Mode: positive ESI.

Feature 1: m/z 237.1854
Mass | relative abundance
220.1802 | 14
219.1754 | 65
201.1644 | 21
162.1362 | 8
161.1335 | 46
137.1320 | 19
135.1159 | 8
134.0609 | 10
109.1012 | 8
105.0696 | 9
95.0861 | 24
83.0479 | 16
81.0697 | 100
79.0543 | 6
Likely formula C15H24O2 ([M+H]+, ion C15H25O2+). Confidence 0.96. Observed at 308 s.

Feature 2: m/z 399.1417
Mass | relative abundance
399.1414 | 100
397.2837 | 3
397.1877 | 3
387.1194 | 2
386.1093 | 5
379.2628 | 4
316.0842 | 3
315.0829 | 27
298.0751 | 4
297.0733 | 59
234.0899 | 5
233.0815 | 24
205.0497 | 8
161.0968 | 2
Likely formula C20H24O7 ([M+Na]+, ion C20H24NaO7+). Class: Coumarins and derivatives. Confidence 0.94. Observed at 381 s.

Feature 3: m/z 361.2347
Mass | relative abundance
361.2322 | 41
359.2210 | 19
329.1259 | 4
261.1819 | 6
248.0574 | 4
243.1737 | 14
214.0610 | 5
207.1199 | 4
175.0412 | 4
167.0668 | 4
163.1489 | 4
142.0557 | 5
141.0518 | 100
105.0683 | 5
The ion is C20H34NaO4+. Confidence 0.91. Observed at 359 s.

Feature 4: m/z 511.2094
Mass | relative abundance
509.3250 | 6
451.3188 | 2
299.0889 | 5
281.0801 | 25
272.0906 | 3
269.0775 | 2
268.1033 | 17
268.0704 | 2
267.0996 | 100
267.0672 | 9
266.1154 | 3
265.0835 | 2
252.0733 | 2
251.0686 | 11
The ion is C30H32NaO6+. Confidence 0.94. Observed at 377 s.

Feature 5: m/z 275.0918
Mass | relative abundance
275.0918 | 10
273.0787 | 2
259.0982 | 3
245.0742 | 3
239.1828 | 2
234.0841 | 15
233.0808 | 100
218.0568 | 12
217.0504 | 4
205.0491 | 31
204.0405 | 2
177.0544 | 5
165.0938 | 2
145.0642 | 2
The ion is C15H15O5+. Confidence 1.00. Observed at 384 s.

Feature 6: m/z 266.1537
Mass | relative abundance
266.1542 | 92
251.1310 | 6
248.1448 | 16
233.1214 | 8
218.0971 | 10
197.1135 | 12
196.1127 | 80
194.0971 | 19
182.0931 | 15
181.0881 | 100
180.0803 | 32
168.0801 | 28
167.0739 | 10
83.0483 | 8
The ion is C18H20NO+. Confidence 1.00. Observed at 419 s.

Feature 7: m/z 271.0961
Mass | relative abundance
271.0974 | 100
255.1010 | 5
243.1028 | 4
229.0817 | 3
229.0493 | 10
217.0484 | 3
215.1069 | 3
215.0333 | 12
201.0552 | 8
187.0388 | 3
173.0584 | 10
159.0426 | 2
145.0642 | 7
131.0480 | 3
Likely formula C16H14O4 ([M+H]+, ion C16H15O4+). Class: Coumarins and derivatives. Confidence 0.92. Observed at 403 s.

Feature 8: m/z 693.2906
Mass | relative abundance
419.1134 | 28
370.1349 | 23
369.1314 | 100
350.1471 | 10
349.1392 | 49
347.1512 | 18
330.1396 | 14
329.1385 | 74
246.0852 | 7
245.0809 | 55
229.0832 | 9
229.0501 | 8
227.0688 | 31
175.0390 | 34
The ion is C38H45O12+. Class: Coumarins and derivatives. Confidence 0.99. Observed at 354 s.

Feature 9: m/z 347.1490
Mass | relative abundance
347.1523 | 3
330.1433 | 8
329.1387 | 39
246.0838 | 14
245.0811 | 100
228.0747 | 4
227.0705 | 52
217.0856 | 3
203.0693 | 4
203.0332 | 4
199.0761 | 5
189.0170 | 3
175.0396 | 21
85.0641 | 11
Likely formula C19H22O6 ([M+H]+, ion C19H23O6+). Class: Coumarins and derivatives. Confidence 1.00. Observed at 353 s.
Structure candidates for C19H22O6 [M+H]+, most likely first: CC(C)CC(=O)OC1C(O)c2c(ccc3ccc(=O)oc23)OC1(C)C: 0.47 | CCC(C)C(=O)OC1C(O)c2c(ccc3ccc(=O)oc23)OC1(C)C: 0.08 | CC(C)CC(=O)OC1c2c(ccc3ccc(=O)oc23)OC(C)(C)C1O: 0.03 | none of these: 0.42

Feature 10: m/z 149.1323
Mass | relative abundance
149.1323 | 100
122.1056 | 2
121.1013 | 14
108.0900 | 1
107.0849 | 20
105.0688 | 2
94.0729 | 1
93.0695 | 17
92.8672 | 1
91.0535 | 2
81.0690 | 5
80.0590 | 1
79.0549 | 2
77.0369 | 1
The ion is C11H17+. Confidence 1.00. Observed at 412 s.

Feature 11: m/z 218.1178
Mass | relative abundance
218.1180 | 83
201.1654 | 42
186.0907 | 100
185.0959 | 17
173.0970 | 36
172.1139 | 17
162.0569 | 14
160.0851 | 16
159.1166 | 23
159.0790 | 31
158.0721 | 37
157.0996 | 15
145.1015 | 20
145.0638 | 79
The ion is C13H16NO2+. Confidence 0.95. Observed at 355 s.

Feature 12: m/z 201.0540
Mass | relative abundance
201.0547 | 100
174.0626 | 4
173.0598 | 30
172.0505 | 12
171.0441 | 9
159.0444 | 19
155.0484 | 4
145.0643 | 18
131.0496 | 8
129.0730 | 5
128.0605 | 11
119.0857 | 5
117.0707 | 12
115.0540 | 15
The ion is C12H9O3+. Confidence 0.92. Observed at 326 s.

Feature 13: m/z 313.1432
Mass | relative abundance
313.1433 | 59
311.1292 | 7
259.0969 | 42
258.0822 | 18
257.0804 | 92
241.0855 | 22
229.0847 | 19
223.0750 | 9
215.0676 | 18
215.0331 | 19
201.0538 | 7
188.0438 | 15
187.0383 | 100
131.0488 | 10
The ion is C19H21O4+. Confidence 0.99. Observed at 338 s.

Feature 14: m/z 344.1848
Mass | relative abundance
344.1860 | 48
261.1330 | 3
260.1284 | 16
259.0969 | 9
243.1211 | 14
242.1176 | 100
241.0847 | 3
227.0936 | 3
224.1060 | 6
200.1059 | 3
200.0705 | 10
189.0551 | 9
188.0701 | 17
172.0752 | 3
The ion is C20H26NO4+. Class: Quinolines and derivatives. Confidence 1.00. Observed at 330 s.

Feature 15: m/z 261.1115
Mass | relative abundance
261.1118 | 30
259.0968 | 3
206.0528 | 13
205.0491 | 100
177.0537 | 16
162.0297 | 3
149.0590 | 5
The ion is C15H17O4+. Class: Coumarins and derivatives. Confidence 1.00. Observed at 319 s.

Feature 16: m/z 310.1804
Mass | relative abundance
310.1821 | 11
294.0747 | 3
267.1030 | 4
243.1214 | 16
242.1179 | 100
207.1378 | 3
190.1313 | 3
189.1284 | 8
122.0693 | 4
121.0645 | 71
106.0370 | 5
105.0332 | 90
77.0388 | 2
The ion is C20H24NO2+. Class: Benzene and substituted derivatives. Confidence 1.00. Observed at 394 s.

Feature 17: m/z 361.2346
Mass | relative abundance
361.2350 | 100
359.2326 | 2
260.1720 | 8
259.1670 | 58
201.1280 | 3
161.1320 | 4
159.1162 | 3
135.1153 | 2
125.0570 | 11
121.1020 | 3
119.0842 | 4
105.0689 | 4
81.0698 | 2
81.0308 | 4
Likely formula C20H34O4 ([M+Na]+, ion C20H34NaO4+). Class: Prenol lipids. Confidence 0.95. Observed at 387 s.

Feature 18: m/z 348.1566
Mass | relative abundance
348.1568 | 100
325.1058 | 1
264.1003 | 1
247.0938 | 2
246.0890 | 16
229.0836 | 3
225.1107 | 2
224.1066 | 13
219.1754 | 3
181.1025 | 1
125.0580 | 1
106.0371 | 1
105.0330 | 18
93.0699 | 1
Likely formula C20H23NO3 ([M+Na]+, ion C20H23NNaO3+). Class: Benzene and substituted derivatives. Confidence 0.94. Observed at 374 s.

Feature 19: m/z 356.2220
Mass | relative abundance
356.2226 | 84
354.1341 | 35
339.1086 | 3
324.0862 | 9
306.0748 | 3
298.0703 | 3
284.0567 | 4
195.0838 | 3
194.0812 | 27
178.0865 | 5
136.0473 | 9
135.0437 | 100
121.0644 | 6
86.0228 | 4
The ion is C22H30NO3+. Confidence 0.93. Observed at 411 s.

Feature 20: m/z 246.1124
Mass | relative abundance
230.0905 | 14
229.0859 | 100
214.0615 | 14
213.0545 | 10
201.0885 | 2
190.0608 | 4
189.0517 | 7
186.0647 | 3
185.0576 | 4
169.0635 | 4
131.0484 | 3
The ion is C14H16NO3+. This ion alone may not settle the call. Confidence 0.96. Observed at 322 s.

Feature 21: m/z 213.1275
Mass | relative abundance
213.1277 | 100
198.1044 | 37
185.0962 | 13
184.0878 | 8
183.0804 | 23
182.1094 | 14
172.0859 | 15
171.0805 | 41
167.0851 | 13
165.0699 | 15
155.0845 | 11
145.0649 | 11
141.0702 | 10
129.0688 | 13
The ion is C15H17O+. Confidence 1.00. Observed at 357 s.

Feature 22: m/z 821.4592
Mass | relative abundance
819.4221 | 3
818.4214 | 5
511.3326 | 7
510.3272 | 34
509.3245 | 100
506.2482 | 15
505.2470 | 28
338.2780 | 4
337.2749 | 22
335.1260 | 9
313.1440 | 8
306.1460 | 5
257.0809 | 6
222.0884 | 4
No confident match or formula. Observed at 421 s.

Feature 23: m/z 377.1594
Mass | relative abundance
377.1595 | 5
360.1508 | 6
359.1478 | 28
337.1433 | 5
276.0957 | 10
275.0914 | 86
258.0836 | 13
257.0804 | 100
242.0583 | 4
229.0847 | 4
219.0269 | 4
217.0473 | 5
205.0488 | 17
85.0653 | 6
Likely formula C20H24O7 ([M+H]+, ion C20H25O7+). Class: Coumarins and derivatives. Confidence 0.98. Observed at 380 s.

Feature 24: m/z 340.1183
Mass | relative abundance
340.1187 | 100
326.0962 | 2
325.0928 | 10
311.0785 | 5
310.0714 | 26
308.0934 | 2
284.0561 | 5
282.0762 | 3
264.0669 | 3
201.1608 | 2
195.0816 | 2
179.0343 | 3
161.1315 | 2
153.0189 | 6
The ion is C19H18NO5+. Confidence 0.96. Observed at 357 s.

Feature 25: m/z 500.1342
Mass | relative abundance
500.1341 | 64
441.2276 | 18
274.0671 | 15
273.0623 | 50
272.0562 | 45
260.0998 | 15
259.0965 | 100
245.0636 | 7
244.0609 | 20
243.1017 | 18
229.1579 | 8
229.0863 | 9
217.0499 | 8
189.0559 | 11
Likely formula C28H21NO8 ([M+H]+, ion C28H22NO8+). Class: Quinolines and derivatives. Confidence 0.95. Observed at 369 s.
Structure candidates for C28H21NO8 [M+H]+, most likely first: COc1cc(O)c2c(=O)c3ccc(O)c(OC4=CC(C)(C)Oc5ccc6ccc(=O)oc6c54)c3[nH]c2c1 (in silico): 0.06 | Cn1c2cc(O)cc(O)c2c(=O)c2ccc3c(c21)OCC(C)(C=Cc1c(O)ccc2ccc(=O)oc12)O3 (in silico): 0.04 | none of these: 0.90

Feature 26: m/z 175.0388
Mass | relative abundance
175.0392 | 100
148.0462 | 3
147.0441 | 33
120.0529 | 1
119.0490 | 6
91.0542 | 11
The ion is C10H7O3+. Confidence 1.00. Observed at 327 s.

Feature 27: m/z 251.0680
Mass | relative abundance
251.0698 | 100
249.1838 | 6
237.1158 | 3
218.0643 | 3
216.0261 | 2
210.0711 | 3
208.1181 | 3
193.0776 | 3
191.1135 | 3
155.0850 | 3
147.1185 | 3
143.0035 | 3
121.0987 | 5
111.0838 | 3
Unknown. Observed at 354 s.

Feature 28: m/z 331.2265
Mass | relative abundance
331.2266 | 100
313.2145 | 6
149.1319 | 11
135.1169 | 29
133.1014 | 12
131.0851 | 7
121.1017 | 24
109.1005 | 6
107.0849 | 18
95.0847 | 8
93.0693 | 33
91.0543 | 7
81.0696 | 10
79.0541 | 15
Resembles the [M+H]+ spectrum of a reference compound (C=CCCC=CC#CCCCCCCCCC1C(=O)OC(C)C1O, m/z 333.2424); the precursor differs by -H2. 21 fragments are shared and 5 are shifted. Ion C21H31O3+, neutral C21H30O3. The formula is firmer than the structure. Observed at 415 s.

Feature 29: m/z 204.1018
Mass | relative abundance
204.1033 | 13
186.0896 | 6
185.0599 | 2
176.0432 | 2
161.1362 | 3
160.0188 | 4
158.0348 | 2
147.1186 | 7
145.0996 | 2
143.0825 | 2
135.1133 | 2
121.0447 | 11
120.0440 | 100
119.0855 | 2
Likely formula C12H13NO2 ([M+H]+, ion C12H14NO2+). Confidence 0.91. Observed at 381 s.

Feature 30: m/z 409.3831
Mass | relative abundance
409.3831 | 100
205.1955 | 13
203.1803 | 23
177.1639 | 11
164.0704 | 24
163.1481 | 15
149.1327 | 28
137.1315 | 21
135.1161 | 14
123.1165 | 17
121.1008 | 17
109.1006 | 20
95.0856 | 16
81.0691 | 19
The ion is C30H49+. Confidence 0.96. Observed at 412 s.

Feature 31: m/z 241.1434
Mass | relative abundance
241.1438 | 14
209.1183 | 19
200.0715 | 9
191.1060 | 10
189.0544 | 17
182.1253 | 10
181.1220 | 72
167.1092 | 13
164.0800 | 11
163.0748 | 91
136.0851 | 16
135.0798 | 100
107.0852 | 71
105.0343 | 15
Likely formula C13H20O4 ([M+H]+, ion C13H21O4+). Confidence 0.93. Observed at 339 s.

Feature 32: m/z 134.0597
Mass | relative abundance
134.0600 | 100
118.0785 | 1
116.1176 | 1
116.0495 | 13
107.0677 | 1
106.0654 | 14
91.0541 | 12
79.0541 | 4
The ion is C8H8NO+. Confidence 1.00. Observed at 311 s.

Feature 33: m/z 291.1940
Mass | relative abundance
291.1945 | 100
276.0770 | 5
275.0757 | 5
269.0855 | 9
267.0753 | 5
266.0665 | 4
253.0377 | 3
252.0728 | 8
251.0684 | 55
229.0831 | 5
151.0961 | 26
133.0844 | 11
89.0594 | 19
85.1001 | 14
No annotation. Observed at 406 s.

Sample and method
Organism: Citrus sinensis
Instrument: maXis 4G
Preparation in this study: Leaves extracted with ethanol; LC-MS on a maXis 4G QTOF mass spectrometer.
Material: leaf
Extract: ethanol
Method: maXis 4G LC-MS
Dataset: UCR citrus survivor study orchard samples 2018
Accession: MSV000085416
